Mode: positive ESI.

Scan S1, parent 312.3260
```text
55.0548: 9 C4H7+;
57.0706: 109 C4H9+;
59.8966: 5;
60.0815: 10 C3H10N+;
69.0705: 29 C5H9+;
71.0496: 13 C4H7O+;
71.0861: 13 C5H11+;
73.0290: 37;
74.0607: 38 C3H8NO+;
81.0704: 10 C6H9+;
83.0860: 11 C6H11+;
88.0761: 128 C4H10NO+;
89.0603: 7;
95.0860: 7 C7H11+;
100.0764: 8 C5H10NO+;
102.0917: 86 C5H12NO+;
116.1071: 13 C6H14NO+;
130.1223: 5 C7H16NO+;
157.0122: 5;
239.1492: 13;
284.2263: 6;
312.3260: 999 precursor
```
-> C20H42NO+; most likely C20H41NO as [M+H]+. No structure assigned. Likely class: Fatty Acyls. Estimated probability 0.96. Retention 562 s.
Chance of each structure for C20H41NO [M+H]+: 0.33 Icosanamide, CCCCCCCCCCCCCCCCCCCC(N)=O | 0.67 not listed

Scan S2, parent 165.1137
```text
56.0502: 112 C3H6N+;
59.0611: 202 C2H7N2+;
66.0345: 77 C4H4N+ loss of C4H9N3;
68.0500: 60 C4H6N+ loss of C4H7N3;
70.0657: 60 C4H8N+ loss of C4H5N3;
81.0453: 99 C4H5N2+ loss of C4H8N2;
82.0656: 47 C5H8N+ loss of C3H5N3;
83.0245: 116;
83.0609: 820 C4H7N2+ loss of C4H6N2;
95.0608: 48 C5H7N2+ loss of C3H6N2;
97.0765: 119 C5H9N2+ loss of C3H4N2;
98.0718: 47 C4H8N3+ loss of C4H5N;
107.0607: 560 C6H7N2+ loss of C2H6N2;
109.0765: 38 C6H9N2+ loss of C2H4N2;
110.0717: 59 C5H8N3+ loss of C3H5N;
111.0795: 51;
111.0917: 71 C6H11N2+ loss of C2H2N2;
122.0714: 252 C6H8N3+ loss of C2H5N;
123.0668: 69 C5H7N4+ loss of C3H6;
123.0795: 116 C6H9N3+•;
123.0918: 150 C7H11N2+ loss of CH2N2;
124.0508: 96;
124.0871: 889 C6H10N3+ loss of C2H3N;
125.0949: 69;
136.0870: 37 C7H10N3+ loss of CH3N;
138.1024: 64 C7H12N3+ loss of HCN;
148.0869: 637 C8H10N3+ loss of NH3;
165.1136: 999 precursor
```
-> Composition C8H13N4+; not identified further. Estimated probability 1.00. Retention 574 s.

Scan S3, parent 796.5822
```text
60.0815: 59 C3H10N+;
71.0736: 51;
86.0969: 352 C5H12N+;
98.9846: 36;
104.1074: 25;
124.9999: 217 C2H6O4P+;
146.9825: 20;
162.9557: 20;
184.0733: 999 C5H15NO4P+;
185.0767: 13;
737.4485: 15;
796.5806: 15 precursor
```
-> Best ion formula, uncertain: C45H83NO8P+. Retention 569 s.

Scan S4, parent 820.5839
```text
60.0815: 63 C3H10N+;
71.0736: 49;
86.0969: 356 C5H12N+;
98.9844: 28;
104.1074: 17;
125.0000: 201 C2H6O4P+;
146.9817: 23;
184.0734: 999 C5H15NO4P+;
820.5874: 14 precursor
```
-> C47H83NO8P+; most likely C47H82NO8P as [M+H]+. No structure assigned. Estimated probability 0.98. Retention 563 s.

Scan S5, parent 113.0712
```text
54.0346: 139 C3H4N+ loss of C2H5NO;
58.0658: 28;
59.0611: 22;
60.0452: 34;
68.0501: 24;
69.0341: 80 C4H5O+ loss of CH4N2;
70.0293: 32;
70.0658: 74 C4H8N+ loss of HNCO;
72.0813: 13;
83.0609: 999 C4H7N2+ loss of CH2O;
86.0606: 72 C4H8NO+ loss of HCN;
89.0024: 21;
90.0012: 203;
95.0607: 85 C5H7N2+ loss of H2O;
96.0084: 22;
96.0813: 58;
99.0064: 111;
101.0113: 17;
113.0713: 103 precursor
```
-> Best ion formula, uncertain: C5H9N2O+. Estimated probability 0.66. Retention 569 s.

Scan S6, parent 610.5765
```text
55.0549: 31;
57.0706: 177 C4H9+;
67.0547: 24;
69.0705: 45 C5H9+;
71.0862: 93 C5H11+;
73.0289: 25;
81.0704: 41 C6H9+;
83.0861: 40;
85.1017: 44 C6H13+;
95.0857: 45 C7H11+;
97.1013: 11;
109.1015: 12;
255.2318: 145 C16H31O2+;
283.2628: 999 C18H35O2+;
311.2940: 144 C20H39O2+;
610.5762: 411 precursor
```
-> Composition C38H76NO4+; not identified further. Estimated probability 1.00. Retention 559 s.

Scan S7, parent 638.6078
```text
55.0550: 55 C4H7+;
57.0706: 265 C4H9+;
67.0550: 46 C5H7+;
69.0705: 56 C5H9+;
71.0862: 135 C5H11+;
73.0290: 41 C3H5O2+;
81.0705: 52 C6H9+;
83.0861: 71 C6H11+;
85.1017: 73 C6H13+;
95.0859: 86 C7H11+;
97.1016: 34;
109.1016: 13;
283.2628: 999 C18H35O2+;
311.2940: 951 C20H39O2+;
638.6074: 530 precursor
```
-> Composition C40H80NO4+; not identified further. Estimated probability 0.95. Retention 582 s.

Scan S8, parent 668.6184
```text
55.0550: 39;
57.0706: 244 C4H9+;
67.0548: 60 C5H7+;
69.0705: 63 C5H9+;
71.0861: 120 C5H11+;
73.0290: 43 C3H5O2+;
81.0705: 50 C6H9+;
83.0861: 57 C6H11+;
85.1017: 62 C6H13+;
95.0860: 82 C7H11+;
97.1016: 37;
109.1015: 33;
283.2628: 999 C18H35O2+;
311.2941: 959 C20H39O2+;
668.6182: 405 precursor
```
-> Best ion formula, uncertain: C41H82NO5+. Retention 575 s.

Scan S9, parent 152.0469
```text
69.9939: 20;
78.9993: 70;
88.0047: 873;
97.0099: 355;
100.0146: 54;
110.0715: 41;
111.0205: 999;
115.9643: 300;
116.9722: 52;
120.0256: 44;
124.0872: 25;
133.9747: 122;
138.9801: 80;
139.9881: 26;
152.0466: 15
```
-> Unknown. Retention 552 s.

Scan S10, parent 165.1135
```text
56.0503: 43 C3H6N+;
59.0611: 349 C2H7N2+;
66.0345: 137 C4H4N+ loss of C4H9N3;
67.0549: 26;
70.0657: 40 C4H8N+ loss of C4H5N3;
76.0746: 23;
81.0452: 37;
81.0706: 47 C6H9+ loss of C2H4N4;
83.0608: 779 C4H7N2+ loss of C4H6N2;
91.0543: 21;
93.0703: 24;
95.0859: 28;
96.0564: 24;
97.0763: 49 C5H9N2+ loss of C3H4N2;
107.0607: 916 C6H7N2+ loss of C2H6N2;
109.0650: 22;
109.0763: 31;
110.0717: 22;
111.0920: 38;
122.0715: 139 C6H8N3+ loss of C2H5N;
123.0669: 46 C5H7N4+ loss of C3H6;
123.0792: 37;
123.0920: 131 C7H11N2+ loss of CH2N2;
124.0504: 28;
124.0870: 999 C6H10N3+ loss of C2H3N;
147.0801: 24;
148.0869: 806 C8H10N3+ loss of NH3;
165.1136: 956 precursor
```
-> Composition C8H13N4+; not identified further. Estimated probability 1.00. Retention 550 s.

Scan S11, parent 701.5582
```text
60.0815: 47 C3H10N+;
71.0736: 26;
86.0969: 265 C5H12N+;
98.9846: 28;
104.1074: 25;
124.9999: 197 C2H6O4P+;
184.0734: 999 C5H15NO4P+
```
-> Lipid: SM 34:2;O2 (C39H77N2O6P, [M+H]+). Retention 560 s.

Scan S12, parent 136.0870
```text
54.0345: 24 C3H4N+ loss of C4H6N2;
56.0249: 15;
64.9505: 14;
68.0138: 16;
68.0500: 123 C4H6N+ loss of C3H4N2;
91.0548: 174;
94.0654: 28 C6H8N+ loss of CH2N2;
95.0607: 246 C5H7N2+ loss of C2H3N;
96.0448: 17;
96.0687: 155;
107.0731: 18;
108.0809: 23;
109.0108: 112;
109.0763: 431 C6H9N2+ loss of HCN;
118.0653: 27;
119.0605: 64 C7H7N2+ loss of NH3;
121.0887: 60;
136.0868: 999 precursor
```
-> Composition C7H10N3+; not identified further. Estimated probability 1.00. Retention 555 s.

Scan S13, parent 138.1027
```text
54.0345: 19 C3H4N+ loss of C4H8N2;
56.0502: 297 C3H6N+ loss of C4H6N2;
58.0658: 13 C3H8N+ loss of C4H4N2;
68.0502: 30 C4H6N+ loss of C3H6N2;
69.0453: 30 C3H5N2+ loss of C4H7N;
70.0658: 65 C4H8N+ loss of C3H4N2;
80.0501: 52 C5H6N+ loss of C2H6N2;
81.0454: 23 C4H5N2+ loss of C3H7N;
81.0578: 15;
82.0529: 15;
82.0659: 21 C5H8N+ loss of C2H4N2;
83.0609: 47 C4H7N2+ loss of C3H5N;
84.0564: 10;
85.0764: 14 C4H9N2+ loss of C3H3N;
94.0655: 45 C6H8N+ loss of CH4N2;
95.0608: 88 C5H7N2+ loss of C2H5N;
96.0560: 53 C4H6N3+ loss of C3H6;
96.0687: 13;
96.0812: 33 C6H10N+ loss of CH2N2;
97.0401: 28;
97.0764: 189 C5H9N2+ loss of C2H3N;
98.0479: 7;
110.0715: 26 C5H8N3+ loss of C2H4;
111.0556: 15;
111.0920: 29 C6H11N2+ loss of HCN;
121.0762: 145 C7H9N2+ loss of NH3;
123.0789: 11;
138.1026: 999 precursor
```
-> Composition C7H12N3+; not identified further. Estimated probability 1.00. Retention 590 s.

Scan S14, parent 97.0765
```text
54.0345: 12 C3H4N+ loss of C2H5N;
56.0503: 166 C3H6N+ loss of C2H3N;
68.0501: 5;
69.0454: 35 C3H5N2+ loss of C2H4;
70.0657: 87 C4H8N+ loss of HCN;
80.0138: 5;
80.0502: 24 C5H6N+ loss of NH3;
82.0532: 19;
97.0765: 999 precursor
```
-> Composition C5H9N2+; not identified further. Estimated probability 1.00. Retention 547 s.

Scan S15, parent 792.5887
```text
60.0815: 61 C3H10N+;
67.0548: 11;
71.0735: 42;
86.0969: 318 C5H12N+;
98.9846: 35;
104.1071: 23;
124.9999: 200 C2H6O4P+;
146.9818: 17;
184.0734: 999 C5H15NO4P+;
185.0766: 15;
651.5276: 10;
792.5853: 14 precursor
```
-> Level 3: PC O-38:6 | C46H82NO7P | [M+H]+. Retention 557 s.

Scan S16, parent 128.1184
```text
55.0550: 128 C4H7+ loss of C2H7N3;
57.0454: 32;
58.0659: 42 C3H8N+ loss of C3H6N2;
59.0610: 37;
60.0452: 33;
69.0704: 34;
70.0657: 355 C4H8N+ loss of C2H6N2;
71.0843: 37;
71.0877: 25;
72.0809: 22;
82.0657: 999 C5H8N+ loss of CH6N2;
83.0860: 30;
85.0400: 24;
85.0765: 88 C4H9N2+ loss of C2H5N;
86.0605: 135;
86.0716: 26;
86.0969: 101 C5H12N+ loss of CH2N2;
100.0759: 88;
104.9521: 23;
110.0604: 28;
111.0919: 653 C6H11N2+ loss of NH3;
123.0919: 21;
128.1183: 100 precursor
```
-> Composition C6H14N3+; not identified further. Estimated probability 1.00. Retention 544 s.

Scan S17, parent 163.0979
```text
54.0346: 591 C3H4N+;
56.0502: 21;
67.0296: 11;
68.0501: 27;
70.0977: 15;
80.0500: 15;
81.0453: 515 C4H5N2+ loss of C4H6N2;
82.0531: 445;
83.0611: 32 C4H7N2+ loss of C4H4N2;
93.0453: 14;
95.0608: 133 C5H7N2+ loss of C3H4N2;
96.0686: 14;
97.0764: 28;
98.0717: 22;
105.0451: 20;
107.0606: 19;
108.0559: 21;
109.0762: 20;
110.0716: 19;
120.0557: 35 C6H6N3+ loss of C2H5N;
121.0763: 42 C7H9N2+ loss of CH2N2;
122.0715: 749 C6H8N3+ loss of C2H3N;
123.0793: 309 C6H9N3+•;
134.0712: 12;
136.0870: 251 C7H10N3+ loss of HCN;
140.0819: 158;
146.0711: 46 C8H8N3+ loss of NH3;
163.0978: 999 precursor
```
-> Composition C8H11N4+; not identified further. Estimated probability 1.00. Retention 585 s.

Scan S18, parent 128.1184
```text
55.0549: 45 C4H7+ loss of C2H7N3;
57.0454: 23;
58.0659: 28;
59.0611: 44 C2H7N2+ loss of C4H7N;
69.0706: 20;
70.0658: 500 C4H8N+ loss of C2H6N2;
82.0656: 224 C5H8N+ loss of CH6N2;
84.0813: 21;
85.0401: 25;
85.0765: 133 C4H9N2+ loss of C2H5N;
86.0605: 42;
86.0969: 41 C5H12N+ loss of CH2N2;
100.0761: 27;
111.0920: 999 C6H11N2+ loss of NH3;
128.1184: 122 precursor
```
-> C6H14N3+; most likely C6H13N3 as [M+H]+. No structure assigned. Estimated probability 0.91. Retention 566 s.
Chance of each structure for C6H13N3 [M+H]+: 0.23 2-(2-methyl-4,5-dihydroimidazol-1-yl)ethanamine, CC1=NCCN1CCN | 0.06 (2-methyl-1,4,5,6-tetrahydropyrimidin-6-yl)methanamine, CC1=NCCC(CN)N1 | 0.04 2,6-dimethyl-1,4,5,6-tetrahydropyrimidin-4-amine, CC1=NC(N)CC(C)N1 | 0.67 not listed

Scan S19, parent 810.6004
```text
60.0815: 62 C3H10N+;
71.0735: 39;
86.0969: 326 C5H12N+;
98.9845: 37;
104.1073: 20;
124.9999: 219 C2H6O4P+;
184.0733: 999 C5H15NO4P+;
810.5996: 12 precursor
```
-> [M+H]+ of PC 38:4, C46H84NO8P (rule-based lipid annotation). Only the total of carbons and double bonds is known. Retention 572 s.

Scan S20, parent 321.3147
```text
55.0550: 324 C4H7+;
57.0343: 17;
57.0706: 176 C4H9+;
67.0549: 211 C5H7+;
69.0705: 534 C5H9+;
71.0497: 14;
71.0863: 77 C5H11+;
79.0550: 80 C6H7+;
81.0705: 329 C6H9+;
83.0860: 382 C6H11+;
85.0654: 20;
85.1017: 24 C6H13+;
91.0548: 16;
93.0702: 114 C7H9+;
95.0859: 327 C7H11+;
97.0653: 45 C6H9O+;
97.1016: 300 C7H13+;
107.0861: 88 C8H11+;
109.1015: 197 C8H13+;
111.0810: 19;
111.1172: 111 C8H15+;
121.1013: 135 C9H13+;
123.1171: 79 C9H15+;
125.1325: 25 C9H17+;
135.1169: 113 C10H15+;
149.1319: 82;
303.3042: 187 C22H39+ loss of H2O;
321.3148: 999 precursor
```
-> Composition C22H41O+; not identified further. Likely class: Fatty Acyls. Estimated probability 1.00. Retention 566 s.

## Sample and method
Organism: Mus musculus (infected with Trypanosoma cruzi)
Instrument: Q Exactive
Run details: extract: methanol (100%); treatment: carnitine; method: polar C18, positive mode, Q Exactive; material: blood plasma; health: acute Chagas disease; latitude and longitude as deposited: 35.19 N, 97.44 W
Dataset: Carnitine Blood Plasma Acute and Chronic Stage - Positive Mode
